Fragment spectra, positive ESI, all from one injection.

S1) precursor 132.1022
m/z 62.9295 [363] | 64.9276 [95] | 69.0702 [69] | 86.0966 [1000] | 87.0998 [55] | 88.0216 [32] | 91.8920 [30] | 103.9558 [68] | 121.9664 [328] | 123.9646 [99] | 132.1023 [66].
Ion C6H14NO2+, likely [M+H]+ of C6H13NO2; structure open. Likely class: Carboxylic acids and derivatives. tR 5.2 min.
Ranked candidates for C6H13NO2 [M+H]+: Leucine, CC(C)CC(N)C(=O)O: 0.34; Isoleucine, CCC(C)C(N)C(=O)O: 0.13; other: 0.53
Peak formulas, by exact mass: 132.1023: C6H14NO2+ precursor; 86.0966: C5H12N+ loss of CH2O2; 69.0702: C5H9+ loss of CH5NO2

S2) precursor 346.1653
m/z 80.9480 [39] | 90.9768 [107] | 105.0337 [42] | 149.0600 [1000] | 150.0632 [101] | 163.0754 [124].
Ion C19H24NO5+, likely [M+NH4]+ of C19H20O5; structure open. tR 5.1 min.
Ranked candidates for C19H20O5 [M+NH4]+: 3-(2-benzoyloxyethoxy)propyl benzoate, O=C(OCCCOCCOC(=O)c1ccccc1)c1ccccc1: 0.29; 2-(2-benzoyloxypropoxy)ethyl benzoate, CC(COCCOC(=O)c1ccccc1)OC(=O)c1ccccc1: 0.20; 2-(1-benzoyloxypropan-2-yloxy)ethyl benzoate, CC(COC(=O)c1ccccc1)OCCOC(=O)c1ccccc1: 0.06; other: 0.45
Peak formulas, by exact mass: 163.0754: C10H11O2+; 149.0600: C9H9O2+; 105.0337: C7H5O+

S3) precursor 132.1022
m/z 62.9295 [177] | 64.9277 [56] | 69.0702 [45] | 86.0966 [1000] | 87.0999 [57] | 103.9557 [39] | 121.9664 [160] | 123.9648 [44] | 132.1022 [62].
Ion C6H14NO2+, likely [M+H]+ of C6H13NO2; structure open. Likely class: Carboxylic acids and derivatives. tR 4.4 min.
Ranked candidates for C6H13NO2 [M+H]+: Leucine, CC(C)CC(N)C(=O)O: 0.34; Isoleucine, CCC(C)C(N)C(=O)O: 0.13; other: 0.53
Peak formulas, by exact mass: 132.1022: C6H14NO2+ precursor; 86.0966: C5H12N+ loss of CH2O2; 69.0702: C5H9+ loss of CH5NO2

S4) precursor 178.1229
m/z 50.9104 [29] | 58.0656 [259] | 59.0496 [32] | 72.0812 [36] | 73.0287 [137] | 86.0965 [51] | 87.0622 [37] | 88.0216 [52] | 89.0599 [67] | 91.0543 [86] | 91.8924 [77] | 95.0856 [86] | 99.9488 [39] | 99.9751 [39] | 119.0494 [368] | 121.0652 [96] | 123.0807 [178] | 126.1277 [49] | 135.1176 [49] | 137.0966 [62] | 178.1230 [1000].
Ion formula C11H16NO+; adduct and structure open. tR 4.8 min.
Ranked candidates for C11H16NO [M]+: (2-formylphenyl)methyl-trimethylazanium, C[N+](C)(C)Cc1ccccc1C=O: 0.29; trimethyl(phenacyl)azanium, C[N+](C)(C)CC(=O)c1ccccc1: 0.16; (3-formylphenyl)methyl-trimethylazanium, C[N+](C)(C)Cc1cccc(C=O)c1: 0.13; (4-formylphenyl)methyl-trimethylazanium, C[N+](C)(C)Cc1ccc(C=O)cc1: 0.05; other: 0.37
Peak formulas, by exact mass: 178.1230: C11H16NO+ precursor; 137.0966: C9H13O+ loss of C2H3N; 135.1176: C10H15+ loss of HNCO; 123.0807: C8H11O+ loss of C3H5N; 121.0652: C8H9O+ loss of C3H7N; 119.0494: C8H7O+ loss of C3H9N; 95.0856: C7H11+ loss of C4H5NO; 91.0543: C7H7+ loss of C4H9NO; 86.0965: C5H12N+ loss of C6H4O; 72.0812: C4H10N+; 59.0496: C3H7O+; 58.0656: C3H8N+

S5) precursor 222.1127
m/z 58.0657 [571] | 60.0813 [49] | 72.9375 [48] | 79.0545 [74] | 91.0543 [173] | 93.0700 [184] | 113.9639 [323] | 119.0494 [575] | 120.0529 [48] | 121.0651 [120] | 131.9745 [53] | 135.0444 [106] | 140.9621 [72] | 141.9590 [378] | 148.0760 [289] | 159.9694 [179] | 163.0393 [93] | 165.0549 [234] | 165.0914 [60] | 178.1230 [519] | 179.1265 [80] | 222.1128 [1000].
Ion formula C12H16NO3+; adduct and structure open. tR 4.1 min.
Peak formulas, by exact mass: 222.1128: C12H16NO3+ precursor; 178.1230: C11H16NO+ loss of CO2; 165.0914: C10H13O2+ loss of C2H3NO; 165.0549: C9H9O3+ loss of C3H7N; 163.0393: C9H7O3+ loss of C3H9N; 148.0760: C9H10NO+ loss of C3H6O2; 135.0444: C8H7O2+ loss of C4H9NO; 121.0651: C8H9O+; 119.0494: C8H7O+; 93.0700: C7H9+; 91.0543: C7H7+; 79.0545: C6H7+; 60.0813: C3H10N+; 58.0657: C3H8N+

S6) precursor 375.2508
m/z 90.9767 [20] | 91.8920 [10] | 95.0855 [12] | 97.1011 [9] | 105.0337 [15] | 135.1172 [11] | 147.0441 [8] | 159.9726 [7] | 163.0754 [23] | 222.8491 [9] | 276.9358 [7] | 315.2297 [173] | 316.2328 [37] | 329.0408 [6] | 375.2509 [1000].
Ion C21H36NaO4+, likely [M+Na]+ of C21H36O4; structure open. tR 4.8 min.
Peak formulas, by exact mass: 375.2509: C21H36NaO4+ precursor; 315.2297: C19H32NaO2+ loss of C2H4O2; 163.0754: C10H11O2+; 147.0441: C9H7O2+; 135.1172: C10H15+; 105.0337: C7H5O+; 97.1011: C7H13+; 95.0855: C7H11+

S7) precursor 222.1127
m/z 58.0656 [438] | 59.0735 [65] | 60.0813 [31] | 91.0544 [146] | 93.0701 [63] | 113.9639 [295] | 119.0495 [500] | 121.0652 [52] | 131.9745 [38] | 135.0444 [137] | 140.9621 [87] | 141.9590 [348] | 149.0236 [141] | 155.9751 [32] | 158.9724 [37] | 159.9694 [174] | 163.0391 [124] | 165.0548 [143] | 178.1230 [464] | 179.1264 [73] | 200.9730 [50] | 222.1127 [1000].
Ion formula C12H16NO3+; adduct and structure open. tR 4.5 min.
Peak formulas, by exact mass: 222.1127: C12H16NO3+ precursor; 178.1230: C11H16NO+ loss of CO2; 165.0548: C9H9O3+ loss of C3H7N; 163.0391: C9H7O3+ loss of C3H9N; 149.0236: C8H5O3+ loss of C4H11N; 135.0444: C8H7O2+ loss of C4H9NO; 121.0652: C8H9O+; 119.0495: C8H7O+; 93.0701: C7H9+; 91.0544: C7H7+; 60.0813: C3H10N+; 58.0656: C3H8N+

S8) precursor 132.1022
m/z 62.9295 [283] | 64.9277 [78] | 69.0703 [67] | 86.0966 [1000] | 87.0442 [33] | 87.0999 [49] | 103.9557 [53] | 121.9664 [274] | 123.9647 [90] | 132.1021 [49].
Ion C6H14NO2+, likely [M+H]+ of C6H13NO2; structure open. tR 4.9 min.
Ranked candidates for C6H13NO2 [M+H]+: Leucine, CC(C)CC(N)C(=O)O: 0.34; Isoleucine, CCC(C)C(N)C(=O)O: 0.13; other: 0.53
Peak formulas, by exact mass: 132.1021: C6H14NO2+ precursor; 86.0966: C5H12N+ loss of CH2O2; 69.0703: C5H9+ loss of CH5NO2

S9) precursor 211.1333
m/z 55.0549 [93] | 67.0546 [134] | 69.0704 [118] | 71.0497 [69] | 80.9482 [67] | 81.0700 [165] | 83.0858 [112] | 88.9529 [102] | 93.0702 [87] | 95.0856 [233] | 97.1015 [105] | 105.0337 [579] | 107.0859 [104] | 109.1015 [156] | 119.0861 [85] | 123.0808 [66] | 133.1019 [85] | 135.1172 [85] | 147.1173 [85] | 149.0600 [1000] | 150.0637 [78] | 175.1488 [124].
Ion formula C12H19O3+; adduct and structure open. tR 4.2 min.
Peak formulas, by exact mass: 149.0600: C9H9O2+ loss of C3H10O; 147.1173: C11H15+ loss of CH2O2 + H2O; 135.1172: C10H15+ loss of C2H4O3; 133.1019: C10H13+ loss of C2H6O3; 123.0808: C8H11O+ loss of C4H8O2; 119.0861: C9H11+ loss of C3H8O3; 109.1015: C8H13+; 107.0859: C8H11+; 105.0337: C7H5O+; 97.1015: C7H13+; 95.0856: C7H11+; 93.0702: C7H9+; 83.0858: C6H11+; 81.0700: C6H9+; 71.0497: C4H7O+; 69.0704: C5H9+; 67.0546: C5H7+; 55.0549: C4H7+

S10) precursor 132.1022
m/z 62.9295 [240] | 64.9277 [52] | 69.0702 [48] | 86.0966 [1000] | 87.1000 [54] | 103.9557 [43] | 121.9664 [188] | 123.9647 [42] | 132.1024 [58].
Ion C6H14NO2+, likely [M+H]+ of C6H13NO2; structure open. Likely class: Carboxylic acids and derivatives. tR 4.5 min.
Ranked candidates for C6H13NO2 [M+H]+: Leucine, CC(C)CC(N)C(=O)O: 0.34; Isoleucine, CCC(C)C(N)C(=O)O: 0.13; other: 0.53
Peak formulas, by exact mass: 132.1024: C6H14NO2+ precursor; 86.0966: C5H12N+ loss of CH2O2; 69.0702: C5H9+ loss of CH5NO2

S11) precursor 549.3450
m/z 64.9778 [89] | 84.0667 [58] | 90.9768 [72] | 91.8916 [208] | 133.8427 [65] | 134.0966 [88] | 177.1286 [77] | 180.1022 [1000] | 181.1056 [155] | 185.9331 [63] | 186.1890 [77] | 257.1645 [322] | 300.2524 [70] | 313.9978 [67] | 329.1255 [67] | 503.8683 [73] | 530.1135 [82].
No annotation. tR 4.4 min.

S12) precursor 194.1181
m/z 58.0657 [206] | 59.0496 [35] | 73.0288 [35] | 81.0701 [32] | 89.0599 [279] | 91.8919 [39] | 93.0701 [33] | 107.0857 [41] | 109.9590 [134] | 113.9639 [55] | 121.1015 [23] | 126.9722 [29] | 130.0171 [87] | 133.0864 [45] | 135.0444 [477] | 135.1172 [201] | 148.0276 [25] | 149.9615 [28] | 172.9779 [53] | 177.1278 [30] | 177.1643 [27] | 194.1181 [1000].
Ion formula C11H16NO2+; adduct and structure open. tR 4.3 min.
Ranked candidates: (3-carboxyphenyl)methyl-trimethylazanium, C[N+](C)(C)Cc1cccc(C(=O)O)c1 as [M]+: 0.22; (4-carboxyphenyl)methyl-trimethylazanium, C[N+](C)(C)Cc1ccc(C(=O)O)cc1 as [M]+: 0.17; 1,3-Benzodioxolylbutanamine, CCC(N)Cc1ccc2c(c1)OCO2 as [M+H]+: 0.11; C[N+](C)(C)CC(=O)c1ccc(O)cc1 as [M]+ (in silico): 0.03; other: 0.47
Peak formulas, by exact mass: 194.1181: C11H16NO2+ precursor; 135.1172: C10H15+ loss of CHNO2; 135.0444: C8H7O2+ loss of C3H9N; 121.1015: C9H13+ loss of C2H3NO2; 107.0857: C8H11+ loss of C3H5NO2; 93.0701: C7H9+; 81.0701: C6H9+; 73.0288: C3H5O2+; 59.0496: C3H7O+; 58.0657: C3H8N+

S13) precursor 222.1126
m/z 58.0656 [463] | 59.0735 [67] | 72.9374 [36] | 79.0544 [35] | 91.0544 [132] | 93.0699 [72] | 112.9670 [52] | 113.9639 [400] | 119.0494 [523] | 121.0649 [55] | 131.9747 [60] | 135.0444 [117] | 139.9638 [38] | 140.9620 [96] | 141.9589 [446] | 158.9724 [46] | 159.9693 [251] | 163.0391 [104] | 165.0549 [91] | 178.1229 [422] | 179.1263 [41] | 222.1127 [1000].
Ion formula C12H16NO3+; adduct and structure open. tR 4.9 min.
Peak formulas, by exact mass: 222.1127: C12H16NO3+ precursor; 178.1229: C11H16NO+ loss of CO2; 165.0549: C9H9O3+ loss of C3H7N; 163.0391: C9H7O3+ loss of C3H9N; 135.0444: C8H7O2+ loss of C4H9NO; 121.0649: C8H9O+; 119.0494: C8H7O+; 93.0699: C7H9+; 91.0544: C7H7+; 79.0544: C6H7+; 58.0656: C3H8N+

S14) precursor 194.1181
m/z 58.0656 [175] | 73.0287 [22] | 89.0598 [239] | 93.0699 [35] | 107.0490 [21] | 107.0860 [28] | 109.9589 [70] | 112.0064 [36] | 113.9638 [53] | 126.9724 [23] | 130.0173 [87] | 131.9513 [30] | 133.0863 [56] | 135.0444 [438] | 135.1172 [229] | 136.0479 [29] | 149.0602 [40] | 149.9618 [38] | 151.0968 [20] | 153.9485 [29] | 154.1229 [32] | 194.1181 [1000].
Ion formula C11H16NO2+; adduct and structure open. tR 5.1 min.
Ranked candidates: (3-carboxyphenyl)methyl-trimethylazanium, C[N+](C)(C)Cc1cccc(C(=O)O)c1 as [M]+: 0.22; (4-carboxyphenyl)methyl-trimethylazanium, C[N+](C)(C)Cc1ccc(C(=O)O)cc1 as [M]+: 0.17; 1,3-Benzodioxolylbutanamine, CCC(N)Cc1ccc2c(c1)OCO2 as [M+H]+: 0.11; C[N+](C)(C)CC(=O)c1ccc(O)cc1 as [M]+ (in silico): 0.03; other: 0.47
Peak formulas, by exact mass: 194.1181: C11H16NO2+ precursor; 149.0602: C9H9O2+ loss of C2H7N; 135.1172: C10H15+ loss of CHNO2; 135.0444: C8H7O2+ loss of C3H9N; 107.0860: C8H11+ loss of C3H5NO2; 107.0490: C7H7O+ loss of C4H9NO; 93.0699: C7H9+; 73.0287: C3H5O2+; 58.0656: C3H8N+

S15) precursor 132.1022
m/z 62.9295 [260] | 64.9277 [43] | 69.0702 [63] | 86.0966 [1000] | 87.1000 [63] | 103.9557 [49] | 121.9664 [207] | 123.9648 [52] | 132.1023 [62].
Ion C6H14NO2+, likely [M+H]+ of C6H13NO2; structure open. tR 4.7 min.
Ranked candidates for C6H13NO2 [M+H]+: Leucine, CC(C)CC(N)C(=O)O: 0.34; Isoleucine, CCC(C)C(N)C(=O)O: 0.13; other: 0.53
Peak formulas, by exact mass: 132.1023: C6H14NO2+ precursor; 86.0966: C5H12N+ loss of CH2O2; 69.0702: C5H9+ loss of CH5NO2

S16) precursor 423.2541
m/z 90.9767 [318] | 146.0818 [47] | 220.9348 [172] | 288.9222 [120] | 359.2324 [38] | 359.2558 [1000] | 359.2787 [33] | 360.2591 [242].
Not annotated. tR 5.2 min.

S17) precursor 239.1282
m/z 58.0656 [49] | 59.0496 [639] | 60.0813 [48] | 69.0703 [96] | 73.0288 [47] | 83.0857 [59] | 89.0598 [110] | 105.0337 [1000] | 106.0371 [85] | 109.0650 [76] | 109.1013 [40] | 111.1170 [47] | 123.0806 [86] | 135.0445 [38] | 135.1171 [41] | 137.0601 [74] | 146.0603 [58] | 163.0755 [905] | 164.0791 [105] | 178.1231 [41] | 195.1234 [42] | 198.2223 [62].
Ion C13H19O4+, likely [M+H]+ of C13H18O4; structure open. tR 4.1 min.
Peak formulas, by exact mass: 163.0755: C10H11O2+ loss of C3H8O2; 137.0601: C8H9O2+; 135.1171: C10H15+; 123.0806: C8H11O+; 111.1170: C8H15+; 109.0650: C7H9O+; 105.0337: C7H5O+; 89.0598: C4H9O2+; 83.0857: C6H11+; 73.0288: C3H5O2+; 69.0703: C5H9+; 59.0496: C3H7O+

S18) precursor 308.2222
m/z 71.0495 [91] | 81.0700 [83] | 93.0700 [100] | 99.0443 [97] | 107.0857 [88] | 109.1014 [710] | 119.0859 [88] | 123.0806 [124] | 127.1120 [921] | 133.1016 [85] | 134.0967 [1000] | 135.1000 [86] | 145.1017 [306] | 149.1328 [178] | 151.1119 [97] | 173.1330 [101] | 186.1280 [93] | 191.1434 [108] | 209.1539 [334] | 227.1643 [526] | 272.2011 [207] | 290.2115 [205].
Ion formula C18H30NO3+; adduct and structure open. tR 4.7 min.
Peak formulas, by exact mass: 290.2115: C18H28NO2+ loss of H2O; 272.2011: C18H26NO+ loss of 2 H2O; 227.1643: C13H23O3+ loss of C5H7N; 209.1539: C13H21O2+ loss of C5H9NO; 191.1434: C13H19O+; 173.1330: C13H17+; 151.1119: C10H15O+; 149.1328: C11H17+; 145.1017: C11H13+; 134.0967: C9H12N+; 133.1016: C10H13+; 127.1120: C8H15O+; 123.0806: C8H11O+; 119.0859: C9H11+; 109.1014: C8H13+; 107.0857: C8H11+; 99.0443: C5H7O2+; 93.0700: C7H9+; 81.0700: C6H9+; 71.0495: C4H7O+

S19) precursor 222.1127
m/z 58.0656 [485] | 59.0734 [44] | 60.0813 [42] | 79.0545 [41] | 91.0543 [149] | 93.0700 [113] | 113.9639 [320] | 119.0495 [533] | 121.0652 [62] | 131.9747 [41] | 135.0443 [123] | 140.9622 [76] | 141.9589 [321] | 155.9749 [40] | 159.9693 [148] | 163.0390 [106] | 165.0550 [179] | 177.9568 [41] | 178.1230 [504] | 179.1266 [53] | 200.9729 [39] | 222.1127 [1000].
Ion formula C12H16NO3+; adduct and structure open. tR 4.3 min.
Peak formulas, by exact mass: 222.1127: C12H16NO3+ precursor; 178.1230: C11H16NO+ loss of CO2; 165.0550: C9H9O3+ loss of C3H7N; 163.0390: C9H7O3+ loss of C3H9N; 135.0443: C8H7O2+ loss of C4H9NO; 121.0652: C8H9O+; 119.0495: C8H7O+; 93.0700: C7H9+; 91.0543: C7H7+; 79.0545: C6H7+; 60.0813: C3H10N+; 58.0656: C3H8N+

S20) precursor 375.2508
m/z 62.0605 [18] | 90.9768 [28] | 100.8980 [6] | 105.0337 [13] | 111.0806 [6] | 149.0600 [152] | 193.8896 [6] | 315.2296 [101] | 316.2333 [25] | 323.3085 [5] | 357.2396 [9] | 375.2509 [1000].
Ion C21H36NaO4+, likely [M+Na]+ of C21H36O4; structure open. tR 5.1 min.
Peak formulas, by exact mass: 375.2509: C21H36NaO4+ precursor; 357.2396: C21H34NaO3+ loss of H2O; 315.2296: C19H32NaO2+ loss of C2H4O2; 149.0600: C9H9O2+; 105.0337: C7H5O+

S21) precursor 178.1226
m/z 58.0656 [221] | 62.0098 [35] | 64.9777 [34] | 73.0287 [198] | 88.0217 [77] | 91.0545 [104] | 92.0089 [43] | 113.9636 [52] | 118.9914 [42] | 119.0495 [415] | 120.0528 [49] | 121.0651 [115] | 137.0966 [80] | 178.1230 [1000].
Ion formula C11H16NO+; adduct and structure open. tR 5.1 min.
Ranked candidates for C11H16NO [M]+: trimethyl(phenacyl)azanium, C[N+](C)(C)CC(=O)c1ccccc1: 0.26; (2-formylphenyl)methyl-trimethylazanium, C[N+](C)(C)Cc1ccccc1C=O: 0.20; (3-formylphenyl)methyl-trimethylazanium, C[N+](C)(C)Cc1cccc(C=O)c1: 0.13; [(E)-2-(4-hydroxyphenyl)ethenyl]-trimethylazanium, C[N+](C)(C)C=Cc1ccc(O)cc1: 0.12; (4-formylphenyl)methyl-trimethylazanium, C[N+](C)(C)Cc1ccc(C=O)cc1: 0.05; other: 0.24
Peak formulas, by exact mass: 178.1230: C11H16NO+ precursor; 137.0966: C9H13O+ loss of C2H3N; 121.0651: C8H9O+ loss of C3H7N; 119.0495: C8H7O+ loss of C3H9N; 91.0545: C7H7+ loss of C4H9NO; 58.0656: C3H8N+

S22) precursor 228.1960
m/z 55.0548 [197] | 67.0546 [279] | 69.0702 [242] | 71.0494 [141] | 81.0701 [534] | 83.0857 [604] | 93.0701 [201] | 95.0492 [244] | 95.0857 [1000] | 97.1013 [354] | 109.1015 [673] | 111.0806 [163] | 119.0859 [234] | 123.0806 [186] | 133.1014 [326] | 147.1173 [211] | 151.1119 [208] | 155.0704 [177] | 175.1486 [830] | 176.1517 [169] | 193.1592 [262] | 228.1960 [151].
Ion formula C13H26NO2+; adduct and structure open. tR 4.3 min.
Peak formulas, by exact mass: 228.1960: C13H26NO2+ precursor; 193.1592: C13H21O+ loss of H2O + NH3; 175.1486: C13H19+ loss of 2 H2O + NH3; 151.1119: C10H15O+ loss of C3H11NO; 147.1173: C11H15+ loss of C2H11NO2; 133.1014: C10H13+ loss of C3H13NO2; 123.0806: C8H11O+; 119.0859: C9H11+; 111.0806: C7H11O+; 109.1015: C8H13+; 97.1013: C7H13+; 95.0857: C7H11+; 95.0492: C6H7O+; 93.0701: C7H9+; 83.0857: C6H11+; 81.0701: C6H9+; 71.0494: C4H7O+; 69.0702: C5H9+; 67.0546: C5H7+; 55.0548: C4H7+

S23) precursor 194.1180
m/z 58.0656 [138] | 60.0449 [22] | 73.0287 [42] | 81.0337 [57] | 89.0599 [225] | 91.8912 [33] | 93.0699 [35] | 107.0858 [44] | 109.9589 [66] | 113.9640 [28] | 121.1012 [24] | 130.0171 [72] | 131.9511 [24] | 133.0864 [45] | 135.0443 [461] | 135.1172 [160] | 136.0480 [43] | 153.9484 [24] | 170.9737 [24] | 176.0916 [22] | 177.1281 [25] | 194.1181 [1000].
Ion formula C11H16NO2+; adduct and structure open. tR 4.5 min.
Ranked candidates: (3-carboxyphenyl)methyl-trimethylazanium, C[N+](C)(C)Cc1cccc(C(=O)O)c1 as [M]+: 0.22; (4-carboxyphenyl)methyl-trimethylazanium, C[N+](C)(C)Cc1ccc(C(=O)O)cc1 as [M]+: 0.17; 1,3-Benzodioxolylbutanamine, CCC(N)Cc1ccc2c(c1)OCO2 as [M+H]+: 0.11; C[N+](C)(C)CC(=O)c1ccc(O)cc1 as [M]+ (in silico): 0.03; other: 0.47
Peak formulas, by exact mass: 194.1181: C11H16NO2+ precursor; 135.1172: C10H15+ loss of CHNO2; 135.0443: C8H7O2+ loss of C3H9N; 121.1012: C9H13+ loss of C2H3NO2; 107.0858: C8H11+ loss of C3H5NO2; 93.0699: C7H9+; 81.0337: C5H5O+; 73.0287: C3H5O2+; 60.0449: C2H6NO+; 58.0656: C3H8N+

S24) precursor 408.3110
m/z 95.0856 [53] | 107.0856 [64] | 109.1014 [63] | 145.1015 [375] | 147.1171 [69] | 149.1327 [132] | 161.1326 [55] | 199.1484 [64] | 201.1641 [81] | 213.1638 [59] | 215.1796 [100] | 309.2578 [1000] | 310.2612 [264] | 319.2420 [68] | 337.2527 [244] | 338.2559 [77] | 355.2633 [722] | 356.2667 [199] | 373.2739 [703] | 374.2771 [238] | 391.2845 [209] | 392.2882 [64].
[M+NH4]+ of C24H38O4. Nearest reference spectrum 12-Ketolithocholic acid, CC(CCC(=O)O)C1CCC2C3CCC4CC(O)CCC4(C)C3CC(=O)C12C; the fit is partial, so an isomer is as likely. tR 4.7 min.
Peak formulas, by exact mass: 391.2845: C24H39O4+ loss of NH3; 373.2739: C24H37O3+ loss of H2O + NH3; 355.2633: C24H35O2+ loss of 2 H2O + NH3; 337.2527: C24H33O+ loss of H9NO3; 309.2578: C23H33+ loss of CH9NO4; 215.1796: C16H23+; 213.1638: C16H21+; 201.1641: C15H21+; 199.1484: C15H19+; 161.1326: C12H17+; 149.1327: C11H17+; 147.1171: C11H15+; 145.1015: C11H13+; 109.1014: C8H13+; 107.0856: C8H11+; 95.0856: C7H11+

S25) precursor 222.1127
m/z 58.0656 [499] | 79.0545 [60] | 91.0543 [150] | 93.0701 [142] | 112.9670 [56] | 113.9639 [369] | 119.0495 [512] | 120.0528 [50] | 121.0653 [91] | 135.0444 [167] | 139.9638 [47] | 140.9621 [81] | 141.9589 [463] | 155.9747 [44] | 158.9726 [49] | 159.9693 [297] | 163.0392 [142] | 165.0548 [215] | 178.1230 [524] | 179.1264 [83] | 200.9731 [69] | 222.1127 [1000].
Ion formula C12H16NO3+; adduct and structure open. tR 4.7 min.
Peak formulas, by exact mass: 222.1127: C12H16NO3+ precursor; 178.1230: C11H16NO+ loss of CO2; 165.0548: C9H9O3+ loss of C3H7N; 163.0392: C9H7O3+ loss of C3H9N; 135.0444: C8H7O2+ loss of C4H9NO; 121.0653: C8H9O+; 119.0495: C8H7O+; 93.0701: C7H9+; 91.0543: C7H7+; 79.0545: C6H7+; 58.0656: C3H8N+

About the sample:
Sample origin: Homo sapiens
Acquired on: Q Exactive
Study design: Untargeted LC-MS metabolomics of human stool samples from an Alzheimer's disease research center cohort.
Material: stool
Title: U19 Stanford ADRC Samples
MassIVE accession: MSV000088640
